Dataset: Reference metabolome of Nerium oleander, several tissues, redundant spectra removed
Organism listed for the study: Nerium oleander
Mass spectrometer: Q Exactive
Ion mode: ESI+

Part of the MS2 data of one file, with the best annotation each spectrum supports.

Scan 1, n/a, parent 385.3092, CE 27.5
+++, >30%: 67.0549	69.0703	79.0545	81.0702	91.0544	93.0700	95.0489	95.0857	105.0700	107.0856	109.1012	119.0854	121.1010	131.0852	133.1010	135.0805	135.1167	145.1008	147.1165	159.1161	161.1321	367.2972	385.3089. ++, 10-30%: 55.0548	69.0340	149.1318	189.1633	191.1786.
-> The ion is C26H41O2+. Likely class: Prenol lipids. Estimated probability 1.00.
Annotated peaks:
55.0548: C4H7+
67.0549: C5H7+
69.0340: C4H5O+
69.0703: C5H9+
79.0545: C6H7+
81.0702: C6H9+
91.0544: C7H7+
93.0700: C7H9+
95.0489: C6H7O+
95.0857: C7H11+
105.0700: C8H9+
107.0856: C8H11+
109.1012: C8H13+
119.0854: C9H11+
121.1010: C9H13+
131.0852: C10H11+
133.1010: C10H13+
135.0805: C9H11O+
135.1167: C10H15+
145.1008: C11H13+
147.1165: C11H15+
149.1318: C11H17+
159.1161: C12H15+
161.1321: C12H17+
189.1633: C14H21+ (C12H20O2 lost)
191.1786: C14H23+ (C12H18O2 lost)
385.3089: C26H41O2+ (precursor)

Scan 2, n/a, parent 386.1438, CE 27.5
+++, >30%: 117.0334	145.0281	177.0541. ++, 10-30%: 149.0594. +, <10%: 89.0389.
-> Level 3: C17H20O9 | [M+NH4]+ | 3-O-Feruloylquinic acid or isomer | COc1cc(C=CC(=O)OC2CC(O)(C(=O)O)CC(O)C2O)ccc1O. Compound class: Organic oxygen compounds > Organooxygen compounds.
Annotated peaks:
89.0389: C7H5+
117.0334: C8H5O+
145.0281: C9H5O2+
149.0594: C9H9O2+
177.0541: C10H9O3+

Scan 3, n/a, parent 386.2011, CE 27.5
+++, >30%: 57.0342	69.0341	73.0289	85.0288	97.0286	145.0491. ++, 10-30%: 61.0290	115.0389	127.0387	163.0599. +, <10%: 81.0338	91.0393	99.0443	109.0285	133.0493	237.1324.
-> C15H32NO10+; most likely C15H28O10 as [M+NH4]+. No structure assigned. Estimated probability 0.99.
Annotated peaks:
57.0342: C3H5O+
61.0290: C2H5O2+
69.0341: C4H5O+
73.0289: C3H5O2+
81.0338: C5H5O+
85.0288: C4H5O2+
91.0393: C3H7O3+
97.0286: C5H5O2+
99.0443: C5H7O2+
109.0285: C6H5O2+
115.0389: C5H7O3+
127.0387: C6H7O3+
133.0493: C5H9O4+
145.0491: C6H9O4+
163.0599: C6H11O5+
237.1324: C10H21O6+ (C5H11NO4 lost)

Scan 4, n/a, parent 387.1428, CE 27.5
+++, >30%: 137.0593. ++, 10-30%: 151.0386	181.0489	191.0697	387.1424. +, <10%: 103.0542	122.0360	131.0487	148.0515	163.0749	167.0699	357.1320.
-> The ion is C21H23O7+. Estimated probability 1.00.
Annotated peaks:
103.0542: C8H7+
131.0487: C9H7O+
137.0593: C8H9O2+
151.0386: C8H7O3+
163.0749: C10H11O2+
167.0699: C9H11O3+
181.0489: C9H9O4+
191.0697: C11H11O3+ (C10H12O4 lost)
357.1320: C20H21O6+ (CH2O lost)
387.1424: C21H23O7+ (precursor)

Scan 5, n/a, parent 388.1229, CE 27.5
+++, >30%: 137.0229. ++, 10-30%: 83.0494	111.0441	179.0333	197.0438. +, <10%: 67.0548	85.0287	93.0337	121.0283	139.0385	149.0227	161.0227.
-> Best ion formula, uncertain: C16H22NO10+. Estimated probability 0.51.
Annotated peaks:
67.0548: C5H7+
83.0494: C5H7O+
85.0287: C4H5O2+
93.0337: C6H5O+
111.0441: C6H7O2+
121.0283: C7H5O2+
137.0229: C7H5O3+
139.0385: C7H7O3+
149.0227: C8H5O3+
161.0227: C9H5O3+
179.0333: C9H7O4+
197.0438: C9H9O5+ (C7H13NO5 lost)

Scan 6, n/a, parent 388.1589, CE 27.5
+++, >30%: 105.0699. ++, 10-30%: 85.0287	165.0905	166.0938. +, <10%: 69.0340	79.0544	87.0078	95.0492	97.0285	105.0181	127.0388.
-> C17H26NO9+; most likely C17H22O9 as [M+NH4]+. No structure assigned. Estimated probability 0.93.
Possible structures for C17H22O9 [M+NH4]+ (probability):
CC(OC1OC(COC(=O)CC(=O)O)C(O)C(O)C1O)c1ccccc1 (in silico): 19%
O=C(O)CC(=O)OCC1OC(OCCc2ccccc2)C(O)C(O)C1O (in silico): 3%
other: 78%
Annotated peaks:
69.0340: C4H5O+
79.0544: C6H7+
85.0287: C4H5O2+
87.0078: C3H3O3+
95.0492: C6H7O+
97.0285: C5H5O2+
105.0181: C3H5O4+
105.0699: C8H9+
127.0388: C6H7O3+
165.0905: C10H13O2+

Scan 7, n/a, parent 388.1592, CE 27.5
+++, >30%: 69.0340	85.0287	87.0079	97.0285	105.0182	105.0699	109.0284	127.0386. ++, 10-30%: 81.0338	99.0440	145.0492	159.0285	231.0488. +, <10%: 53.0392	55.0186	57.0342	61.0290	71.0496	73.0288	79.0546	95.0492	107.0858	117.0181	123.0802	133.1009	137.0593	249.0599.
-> C17H26NO9+; most likely C17H22O9 as [M+NH4]+. No structure assigned. Likely class: Organooxygen compounds. Estimated probability 0.97.
Possible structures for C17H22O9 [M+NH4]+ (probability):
O=C(O)CC(=O)OCC1OC(OCCc2ccccc2)C(O)C(O)C1O (in silico): 15%
other: 85%
Annotated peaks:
53.0392: C4H5+
55.0186: C3H3O+
57.0342: C3H5O+
61.0290: C2H5O2+
69.0340: C4H5O+
71.0496: C4H7O+
73.0288: C3H5O2+
79.0546: C6H7+
81.0338: C5H5O+
85.0287: C4H5O2+
87.0079: C3H3O3+
95.0492: C6H7O+
97.0285: C5H5O2+
99.0440: C5H7O2+
105.0182: C3H5O4+
105.0699: C8H9+
107.0858: C8H11+
109.0284: C6H5O2+
117.0181: C4H5O4+
123.0802: C8H11O+
127.0386: C6H7O3+
133.1009: C10H13+
137.0593: C8H9O2+
145.0492: C6H9O4+
159.0285: C6H7O5+
231.0488: C9H11O7+ (C8H15NO2 lost)
249.0599: C9H13O8+ (C8H13NO lost)

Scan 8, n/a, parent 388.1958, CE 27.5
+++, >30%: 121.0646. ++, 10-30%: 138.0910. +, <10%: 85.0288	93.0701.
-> Best ion formula, uncertain: C18H30NO8+. Estimated probability 0.53.
Annotated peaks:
85.0288: C4H5O2+
93.0701: C7H9+
121.0646: C8H9O+
138.0910: C8H12NO+

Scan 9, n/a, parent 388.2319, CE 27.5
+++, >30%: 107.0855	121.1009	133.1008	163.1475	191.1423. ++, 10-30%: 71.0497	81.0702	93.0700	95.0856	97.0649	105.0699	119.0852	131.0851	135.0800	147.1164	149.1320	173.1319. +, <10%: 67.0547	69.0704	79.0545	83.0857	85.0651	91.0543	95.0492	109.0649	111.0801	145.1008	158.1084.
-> C19H34NO7+; most likely C19H30O7 as [M+NH4]+. No structure assigned. Estimated probability 1.00.
Possible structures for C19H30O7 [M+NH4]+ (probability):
CC(=O)C=CC1C(C)=CC(OC2OC(CO)C(O)C(O)C2O)CC1(C)C: 16%
other: 84%
Annotated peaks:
67.0547: C5H7+
69.0704: C5H9+
71.0497: C4H7O+
79.0545: C6H7+
81.0702: C6H9+
83.0857: C6H11+
85.0651: C5H9O+
91.0543: C7H7+
93.0700: C7H9+
95.0492: C6H7O+
95.0856: C7H11+
97.0649: C6H9O+
105.0699: C8H9+
107.0855: C8H11+
109.0649: C7H9O+
111.0801: C7H11O+
119.0852: C9H11+
121.1009: C9H13+
131.0851: C10H11+
133.1008: C10H13+
135.0800: C9H11O+
145.1008: C11H13+
147.1164: C11H15+
149.1320: C11H17+
163.1475: C12H19+
173.1319: C13H17+
191.1423: C13H19O+ (C6H15NO6 lost)

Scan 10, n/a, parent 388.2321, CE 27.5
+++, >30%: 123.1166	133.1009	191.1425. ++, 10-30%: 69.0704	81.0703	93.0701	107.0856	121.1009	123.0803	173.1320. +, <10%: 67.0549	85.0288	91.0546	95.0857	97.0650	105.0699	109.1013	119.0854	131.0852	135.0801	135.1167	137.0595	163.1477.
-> C19H34NO7+; most likely C19H30O7 as [M+NH4]+. No structure assigned. Estimated probability 0.99.
Annotated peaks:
67.0549: C5H7+
69.0704: C5H9+
81.0703: C6H9+
85.0288: C4H5O2+
91.0546: C7H7+
93.0701: C7H9+
95.0857: C7H11+
97.0650: C6H9O+
105.0699: C8H9+
107.0856: C8H11+
109.1013: C8H13+
119.0854: C9H11+
121.1009: C9H13+
123.0803: C8H11O+
123.1166: C9H15+
131.0852: C10H11+
133.1009: C10H13+
135.0801: C9H11O+
135.1167: C10H15+
137.0595: C8H9O2+
163.1477: C12H19+
173.1320: C13H17+
191.1425: C13H19O+ (C6H15NO6 lost)

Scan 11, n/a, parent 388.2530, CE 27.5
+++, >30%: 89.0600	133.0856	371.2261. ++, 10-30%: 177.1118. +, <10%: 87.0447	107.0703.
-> Best structure, with high confidence: Octaethylene glycol, OCCOCCOCCOCCOCCOCCOCCOCCO (C16H34O9, [M+NH4]+). Likely class: Organooxygen compounds. Estimated probability 0.90.
Possible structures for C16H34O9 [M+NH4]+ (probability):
Octaethylene glycol, OCCOCCOCCOCCOCCOCCOCCOCCO: 90%
other: 10%
Annotated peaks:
87.0447: C4H7O2+
89.0600: C4H9O2+ from *CCOCCO
107.0703: C4H11O3+ from *OCCOCCO
133.0856: C6H13O3+ from *CCOCCOCCO
177.1118: C8H17O4+ from *CCOCCOCCOCCO
371.2261: C16H35O9+ (NH3 lost)

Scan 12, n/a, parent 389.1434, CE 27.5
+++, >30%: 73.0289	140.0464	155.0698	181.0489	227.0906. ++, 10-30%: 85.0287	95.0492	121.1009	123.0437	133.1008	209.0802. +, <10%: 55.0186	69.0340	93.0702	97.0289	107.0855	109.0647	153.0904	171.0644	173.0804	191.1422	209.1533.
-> C17H25O10+; most likely C17H24O10 as [M+H]+. No structure assigned. Estimated probability 0.99.
Possible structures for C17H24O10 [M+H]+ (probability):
COc1cc(C(=O)CCOC2OC(CO)C(O)C(O)C2O)cc(OC)c1O: 43%
other: 57%
Annotated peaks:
55.0186: C3H3O+
69.0340: C4H5O+
73.0289: C3H5O2+
85.0287: C4H5O2+
93.0702: C7H9+
95.0492: C6H7O+
97.0289: C5H5O2+
107.0855: C8H11+
109.0647: C7H9O+
121.1009: C9H13+
123.0437: C7H7O2+
133.1008: C10H13+
140.0464: C7H8O3+•
153.0904: C9H13O2+
155.0698: C8H11O3+
171.0644: C8H11O4+
173.0804: C8H13O4+
181.0489: C9H9O4+
191.1422: C13H19O+ (C4H6O9 lost)
209.0802: C11H13O4+ (C6H12O6 lost)
209.1533: C13H21O2+ (C4H4O8 lost)
227.0906: C11H15O5+ (C6H10O5 lost)

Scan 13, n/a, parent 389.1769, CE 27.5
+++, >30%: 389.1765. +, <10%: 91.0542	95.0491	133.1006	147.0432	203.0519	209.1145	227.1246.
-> C16H30NaO9+; most likely C16H30O9 as [M+Na]+. No structure assigned. Estimated probability 0.99.
Annotated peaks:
91.0542: C7H7+
95.0491: C6H7O+
133.1006: C10H13+
147.0432: C9H7O2+
203.0519: C6H12NaO6+ (C10H18O3 lost)
209.1145: C10H18NaO3+ (C6H12O6 lost)
227.1246: C10H20NaO4+ (C6H10O5 lost)
389.1765: C16H30NaO9+ (precursor)

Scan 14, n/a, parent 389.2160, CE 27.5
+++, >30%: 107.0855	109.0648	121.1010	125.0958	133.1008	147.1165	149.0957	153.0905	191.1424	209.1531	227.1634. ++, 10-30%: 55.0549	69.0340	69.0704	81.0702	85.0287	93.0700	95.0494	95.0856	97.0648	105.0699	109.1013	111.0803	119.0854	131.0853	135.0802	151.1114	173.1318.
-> C19H33O8+; most likely C19H32O8 as [M+H]+. No structure assigned. Estimated probability 0.92.
Annotated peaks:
55.0549: C4H7+
69.0340: C4H5O+
69.0704: C5H9+
81.0702: C6H9+
85.0287: C4H5O2+
93.0700: C7H9+
95.0494: C6H7O+
95.0856: C7H11+
97.0648: C6H9O+
105.0699: C8H9+
107.0855: C8H11+
109.0648: C7H9O+
109.1013: C8H13+
111.0803: C7H11O+
119.0854: C9H11+
121.1010: C9H13+
125.0958: C8H13O+
131.0853: C10H11+
133.1008: C10H13+
135.0802: C9H11O+
147.1165: C11H15+
149.0957: C10H13O+
151.1114: C10H15O+
153.0905: C9H13O2+
173.1318: C13H17+
191.1424: C13H19O+ (C6H14O7 lost)
209.1531: C13H21O2+ (C6H12O6 lost)
227.1634: C13H23O3+ (C6H10O5 lost)

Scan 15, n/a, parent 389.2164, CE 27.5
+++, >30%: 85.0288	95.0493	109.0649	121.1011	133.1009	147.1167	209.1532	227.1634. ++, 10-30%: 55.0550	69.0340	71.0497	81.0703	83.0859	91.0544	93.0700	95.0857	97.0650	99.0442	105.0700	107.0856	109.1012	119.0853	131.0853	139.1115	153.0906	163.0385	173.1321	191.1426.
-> C19H33O8+; most likely C19H32O8 as [M+H]+. No structure assigned. Estimated probability 0.94.
Annotated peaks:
55.0550: C4H7+
69.0340: C4H5O+
71.0497: C4H7O+
81.0703: C6H9+
83.0859: C6H11+
85.0288: C4H5O2+
91.0544: C7H7+
93.0700: C7H9+
95.0493: C6H7O+
95.0857: C7H11+
97.0650: C6H9O+
99.0442: C5H7O2+
105.0700: C8H9+
107.0856: C8H11+
109.0649: C7H9O+
109.1012: C8H13+
119.0853: C9H11+
121.1011: C9H13+
131.0853: C10H11+
133.1009: C10H13+
139.1115: C9H15O+
147.1167: C11H15+
153.0906: C9H13O2+
163.0385: C9H7O3+
173.1321: C13H17+
191.1426: C13H19O+ (C6H14O7 lost)
209.1532: C13H21O2+ (C6H12O6 lost)
227.1634: C13H23O3+ (C6H10O5 lost)

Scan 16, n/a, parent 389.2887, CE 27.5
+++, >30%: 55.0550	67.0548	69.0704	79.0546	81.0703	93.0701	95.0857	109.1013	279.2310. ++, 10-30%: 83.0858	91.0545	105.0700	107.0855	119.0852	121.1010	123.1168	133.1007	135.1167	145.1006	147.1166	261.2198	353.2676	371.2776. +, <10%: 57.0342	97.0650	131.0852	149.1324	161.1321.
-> C21H41O6+; most likely C21H40O6 as [M+H]+. No structure assigned. Likely class: Fatty Acyls. Estimated probability 0.98.
Annotated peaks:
55.0550: C4H7+
57.0342: C3H5O+
67.0548: C5H7+
69.0704: C5H9+
79.0546: C6H7+
81.0703: C6H9+
83.0858: C6H11+
91.0545: C7H7+
93.0701: C7H9+
95.0857: C7H11+
97.0650: C6H9O+
105.0700: C8H9+
107.0855: C8H11+
109.1013: C8H13+
119.0852: C9H11+
121.1010: C9H13+
123.1168: C9H15+
131.0852: C10H11+
133.1007: C10H13+
135.1167: C10H15+
145.1006: C11H13+
147.1166: C11H15+
149.1324: C11H17+
161.1321: C12H17+
279.2310: C18H31O2+ (C3H10O4 lost)
353.2676: C21H37O4+ (2 H2O lost)
371.2776: C21H39O5+ (H2O lost)

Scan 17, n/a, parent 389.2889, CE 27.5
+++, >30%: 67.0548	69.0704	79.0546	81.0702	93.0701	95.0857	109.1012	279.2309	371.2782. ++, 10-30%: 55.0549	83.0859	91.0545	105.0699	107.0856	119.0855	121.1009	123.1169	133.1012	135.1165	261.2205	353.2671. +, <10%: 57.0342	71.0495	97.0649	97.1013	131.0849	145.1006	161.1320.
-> C21H41O6+; most likely C21H40O6 as [M+H]+. No structure assigned. Likely class: Fatty Acyls. Estimated probability 0.98.
Annotated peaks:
55.0549: C4H7+
57.0342: C3H5O+
67.0548: C5H7+
69.0704: C5H9+
71.0495: C4H7O+
79.0546: C6H7+
81.0702: C6H9+
83.0859: C6H11+
91.0545: C7H7+
93.0701: C7H9+
95.0857: C7H11+
97.0649: C6H9O+
97.1013: C7H13+
105.0699: C8H9+
107.0856: C8H11+
109.1012: C8H13+
119.0855: C9H11+
121.1009: C9H13+
123.1169: C9H15+
131.0849: C10H11+
133.1012: C10H13+
135.1165: C10H15+
145.1006: C11H13+
161.1320: C12H17+
261.2205: C18H29O+ (C3H12O5 lost)
279.2309: C18H31O2+ (C3H10O4 lost)
353.2671: C21H37O4+ (2 H2O lost)
371.2782: C21H39O5+ (H2O lost)

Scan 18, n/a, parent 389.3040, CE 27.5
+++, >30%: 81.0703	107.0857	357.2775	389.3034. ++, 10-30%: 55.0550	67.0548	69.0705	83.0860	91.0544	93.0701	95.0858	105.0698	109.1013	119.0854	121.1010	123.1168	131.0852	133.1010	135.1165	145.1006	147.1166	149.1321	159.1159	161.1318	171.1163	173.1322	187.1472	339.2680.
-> The ion is C25H41O3+. Estimated probability 1.00.
Annotated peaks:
55.0550: C4H7+
67.0548: C5H7+
69.0705: C5H9+
81.0703: C6H9+
83.0860: C6H11+
91.0544: C7H7+
93.0701: C7H9+
95.0858: C7H11+
105.0698: C8H9+
107.0857: C8H11+
109.1013: C8H13+
119.0854: C9H11+
121.1010: C9H13+
123.1168: C9H15+
131.0852: C10H11+
133.1010: C10H13+
135.1165: C10H15+
145.1006: C11H13+
147.1166: C11H15+
149.1321: C11H17+
159.1159: C12H15+
161.1318: C12H17+
171.1163: C13H15+
173.1322: C13H17+
187.1472: C14H19+
339.2680: C24H35O+ (CH6O2 lost)
357.2775: C24H37O2+ (CH4O lost)
389.3034: C25H41O3+ (precursor)

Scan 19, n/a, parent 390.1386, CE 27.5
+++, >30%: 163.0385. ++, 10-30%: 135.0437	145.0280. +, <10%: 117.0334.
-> C16H24NO10+; most likely C16H20O10 as [M+NH4]+. No structure assigned. Estimated probability 0.90.
Annotated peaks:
117.0334: C8H5O+
135.0437: C8H7O2+
145.0280: C9H5O2+
163.0385: C9H7O3+

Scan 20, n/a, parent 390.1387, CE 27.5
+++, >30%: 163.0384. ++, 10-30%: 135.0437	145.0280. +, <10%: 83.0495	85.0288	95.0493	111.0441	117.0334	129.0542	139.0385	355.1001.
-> C16H24NO10+; most likely C16H20O10 as [M+NH4]+. No structure assigned. Estimated probability 0.87.
Annotated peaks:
83.0495: C5H7O+
85.0288: C4H5O2+
95.0493: C6H7O+
111.0441: C6H7O2+
117.0334: C8H5O+
129.0542: C6H9O3+
135.0437: C8H7O2+
139.0385: C7H7O3+
145.0280: C9H5O2+
163.0384: C9H7O3+

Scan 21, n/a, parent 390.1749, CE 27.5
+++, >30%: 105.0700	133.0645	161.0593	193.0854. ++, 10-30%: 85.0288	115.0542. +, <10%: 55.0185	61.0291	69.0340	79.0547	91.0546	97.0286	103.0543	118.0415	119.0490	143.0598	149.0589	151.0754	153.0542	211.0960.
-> C17H24O9, seen as [M+NH4]+. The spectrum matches Syringin, OCC1OC(Oc2c(OC)cc(C=CCO)cc2OC)C(O)C(O)C1O (MSI level 2). Stereochemistry is not determined. Class: Organic oxygen compounds > Organooxygen compounds.
Annotated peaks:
79.0547: C6H7+
85.0288: C4H5O2+
91.0546: C7H7+
103.0543: C8H7+
105.0700: C8H9+
115.0542: C9H7+
119.0490: C8H7O+
133.0645: C9H9O+
149.0589: C9H9O2+
151.0754: C9H11O2+
153.0542: C8H9O3+
161.0593: C10H9O2+
193.0854: C11H13O3+ (C6H15NO6 lost)
211.0960: C11H15O4+ (C6H13NO5 lost)

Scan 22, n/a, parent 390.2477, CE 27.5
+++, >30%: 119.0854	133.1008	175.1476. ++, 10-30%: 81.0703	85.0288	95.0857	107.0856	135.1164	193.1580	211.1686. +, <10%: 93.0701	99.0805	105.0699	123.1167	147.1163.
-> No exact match. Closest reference: a known compound, CC(=O)CCC1=C(C)C(OC2OC(CO)C(O)C(O)C2O)C(O)CC1(C)C ([M+NH4]+ 406.2435), shifted by -15.9949 (-O). So [M+NH4]+ of C19H32O7. The formula is firmer than the structure.
Annotated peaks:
81.0703: C6H9+
85.0288: C4H5O2+
93.0701: C7H9+
95.0857: C7H11+
99.0805: C6H11O+
105.0699: C8H9+
107.0856: C8H11+
119.0854: C9H11+
133.1008: C10H13+
135.1164: C10H15+
147.1163: C11H15+
175.1476: C13H19+
193.1580: C13H21O+ (C6H15NO6 lost)
211.1686: C13H23O2+ (C6H13NO5 lost)
